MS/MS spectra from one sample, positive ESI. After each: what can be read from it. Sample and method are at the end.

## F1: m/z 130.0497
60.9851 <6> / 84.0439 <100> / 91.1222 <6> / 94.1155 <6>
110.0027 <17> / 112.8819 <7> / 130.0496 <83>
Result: Ion C5H8NO3+, likely [M+H]+ of C5H7NO3; structure open. Retention 694 s.
Peak assignments: 84.0439 C4H6NO+ (CH2O2 lost) | 130.0496 C5H8NO3+ precursor
Ranked candidates for C5H7NO3 [M+H]+: Pyroglutamic acid, O=C1CCC(C(=O)O)N1, p=0.20 | other, p=0.80

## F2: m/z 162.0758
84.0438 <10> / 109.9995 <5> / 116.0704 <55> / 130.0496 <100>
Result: Ion C6H12NO4+, likely [M+H]+ of C6H11NO4; structure open. Retention 503 s.
Peak assignments: 84.0438 C4H6NO+ (C2H6O3 lost) | 116.0704 C5H10NO2+ (CH2O2 lost) | 130.0496 C5H8NO3+ (CH4O lost)
Ranked candidates for C6H11NO4 [M+H]+: Glutamic acid gamma methyl ester, COC(=O)CCC(N)C(=O)O, p=0.32 | other, p=0.68

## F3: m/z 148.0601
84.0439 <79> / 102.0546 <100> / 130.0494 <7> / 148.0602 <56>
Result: Ion C5H10NO4+, likely [M+H]+ of C5H9NO4; structure open. Retention 735 s.
Peak assignments: 84.0439 C4H6NO+ (CH2O2 + H2O lost) | 102.0546 C4H8NO2+ (CH2O2 lost) | 130.0494 C5H8NO3+ (H2O lost) | 148.0602 C5H10NO4+ precursor
Ranked candidates for C5H9NO4 [M+H]+: glutamic acid, NC(CCC(=O)O)C(=O)O, p=0.36 | threo-beta-Methylaspartic acid, CC(C(=O)O)C(N)C(=O)O, p=0.10 | 2-hydroxy-5-methyl-1,3-oxazolidine-4-carboxylic acid, CC1OC(O)NC1C(=O)O, p=0.10 | other, p=0.44

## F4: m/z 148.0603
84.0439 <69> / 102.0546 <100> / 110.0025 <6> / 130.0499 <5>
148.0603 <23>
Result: glutamic acid, NC(CCC(=O)O)C(=O)O; C5H9NO4, [M+H]+. No standard was run. Class: Carboxylic acids and derivatives. Retention 714 s.
Peak assignments: 84.0439 C4H6NO+ (CH2O2 + H2O lost) | 102.0546 C4H8NO2+ (CH2O2 lost) | 130.0499 C5H8NO3+ (H2O lost) | 148.0603 C5H10NO4+ precursor
Ranked candidates for C5H9NO4 [M+H]+: glutamic acid, NC(CCC(=O)O)C(=O)O, p=0.90 | other, p=0.10

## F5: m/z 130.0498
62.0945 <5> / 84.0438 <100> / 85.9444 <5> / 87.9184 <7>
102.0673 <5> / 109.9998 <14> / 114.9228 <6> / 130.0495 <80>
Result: Ion C5H8NO3+, likely [M+H]+ of C5H7NO3; structure open. Retention 507 s.
Peak assignments: 84.0438 C4H6NO+ (CH2O2 lost) | 130.0495 C5H8NO3+ precursor
Ranked candidates for C5H7NO3 [M+H]+: Pyroglutamic acid, O=C1CCC(C(=O)O)N1, p=0.17 | other, p=0.83

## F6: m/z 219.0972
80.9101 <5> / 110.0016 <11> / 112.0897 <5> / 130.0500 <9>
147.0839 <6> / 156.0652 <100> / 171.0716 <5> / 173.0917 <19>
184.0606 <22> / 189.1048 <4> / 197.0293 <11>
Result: Ion C8H15N2O5+, likely [M+H]+ of C8H14N2O5; structure open. Class: Carboxylic acids and derivatives. Retention 623 s.
Peak assignments: 130.0500 C5H8NO3+ (C3H7NO2 lost) | 156.0652 C7H10NO3+ (CH5NO2 lost) | 173.0917 C7H13N2O3+ (CH2O2 lost) | 184.0606 C8H10NO4+ (H2O + NH3 lost)

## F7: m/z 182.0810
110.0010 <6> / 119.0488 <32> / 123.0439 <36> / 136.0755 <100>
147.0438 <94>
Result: Tyrosine, NC(Cc1ccc(O)cc1)C(=O)O; C9H11NO3, [M+H]+. No standard was run. Class: Carboxylic acids and derivatives. Retention 615 s.
Peak assignments: 119.0488 C8H7O+ (CH5NO2 lost) | 123.0439 C7H7O2+ (C2H5NO lost) | 136.0755 C8H10NO+ tyrosine immonium | 147.0438 C9H7O2+ (H2O + NH3 lost)
Ranked candidates for C9H11NO3 [M+H]+: Tyrosine, NC(Cc1ccc(O)cc1)C(=O)O, p=0.93 | other, p=0.07

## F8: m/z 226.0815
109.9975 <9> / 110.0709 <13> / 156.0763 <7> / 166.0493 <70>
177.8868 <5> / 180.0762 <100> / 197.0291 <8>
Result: Ion C9H12N3O4+, likely [M+H]+ of C9H11N3O4; structure open. Retention 333 s.
Peak assignments: 109.9975 C3N3O2+ | 110.0709 C5H8N3+ | 156.0763 C6H10N3O2+ (C3H2O2 lost) | 166.0493 C8H8NO3+ (CH4N2O lost) | 180.0762 C8H10N3O2+ (CH2O2 lost)
Ranked candidates for C9H11N3O4 [M+H]+: 3-(1H-imidazol-5-yl)-2-(2-oxopropanoylamino)propanoic acid, CC(=O)C(=O)NC(Cc1cnc[nH]1)C(=O)O (in silico), p=0.12 | O=CCC(=O)NC(Cc1cnc[nH]1)C(=O)O (in silico), p=0.05 | other, p=0.83

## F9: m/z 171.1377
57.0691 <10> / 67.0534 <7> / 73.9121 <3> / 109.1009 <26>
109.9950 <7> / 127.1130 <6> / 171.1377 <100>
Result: The ion is C10H19O2+. Retention 190 s.
Peak assignments: 57.0691 C4H9+ | 67.0534 C5H7+ | 109.1009 C8H13+ (C2H6O2 lost) | 171.1377 C10H19O2+ precursor
Ranked candidates for C10H20O3 [M+H-H2O]+: 2-hydroxyethyl octanoate, CCCCCCCC(=O)OCCO, p=0.20 | other, p=0.80

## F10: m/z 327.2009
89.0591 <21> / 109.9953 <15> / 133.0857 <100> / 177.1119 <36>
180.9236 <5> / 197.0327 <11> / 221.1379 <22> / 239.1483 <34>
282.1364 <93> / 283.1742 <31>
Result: heptaethylene glycol, OCCOCCOCCOCCOCCOCCOCCO; C14H30O8, [M+H]+. No standard was run. Class: Organooxygen compounds. Retention 231 s.
Peak assignments: 89.0591 C4H9O2+ | 133.0857 C6H13O3+ | 177.1119 C8H17O4+ | 221.1379 C10H21O5+ | 239.1483 C10H23O6+ (C4H8O2 lost) | 283.1742 C12H27O7+ (C2H4O lost)
Ranked candidates for C14H30O8 [M+H]+: heptaethylene glycol, OCCOCCOCCOCCOCCOCCOCCO, p=0.93 | other, p=0.07

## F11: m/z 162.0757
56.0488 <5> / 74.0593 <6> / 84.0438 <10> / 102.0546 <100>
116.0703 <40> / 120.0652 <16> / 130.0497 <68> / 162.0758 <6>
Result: Ion C6H12NO4+, likely [M+H]+ of C6H11NO4; structure open. Class: Carboxylic acids and derivatives. Retention 524 s.
Peak assignments: 56.0488 C3H6N+ | 74.0593 C3H8NO+ (C3H4O3 lost) | 84.0438 C4H6NO+ (C2H6O3 lost) | 102.0546 C4H8NO2+ (C2H4O2 lost) | 116.0703 C5H10NO2+ (CH2O2 lost) | 120.0652 C4H10NO3+ (C2H2O lost) | 130.0497 C5H8NO3+ (CH4O lost) | 162.0758 C6H12NO4+ precursor

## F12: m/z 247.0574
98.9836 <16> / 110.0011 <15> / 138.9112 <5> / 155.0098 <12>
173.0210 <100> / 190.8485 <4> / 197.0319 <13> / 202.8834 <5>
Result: Ion C6H16O8P+, likely [M+H]+ of C6H15O8P; structure open. Retention 608 s.
Peak assignments: 98.9836 H4O4P+ | 155.0098 C3H8O5P+ (C3H8O3 lost) | 173.0210 C3H10O6P+ (C3H6O2 lost)
Ranked candidates for C6H15O8P [M+H]+: glycero-3-phospho-(1'-glycerol), O=P(O)(OCC(O)CO)OCC(O)CO, p=0.46 | bis(1,3-dihydroxypropan-2-yl) hydrogen phosphate, O=P(O)(OC(CO)CO)OC(CO)CO, p=0.04 | O=P(O)(OCC(O)CO)OC(CO)CO, p=0.04 | other, p=0.46

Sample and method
Organism: Schizosaccharomyces pombe
Instrument: LTQ Orbitrap Classic (Thermo Scientific)
Material: cell extract
Project: MetaboLights MTBLS316 - GNPS Specific biomarkers for stochastic division patterns and starvation-induced quiescence under limited glucose levels in fission yeast
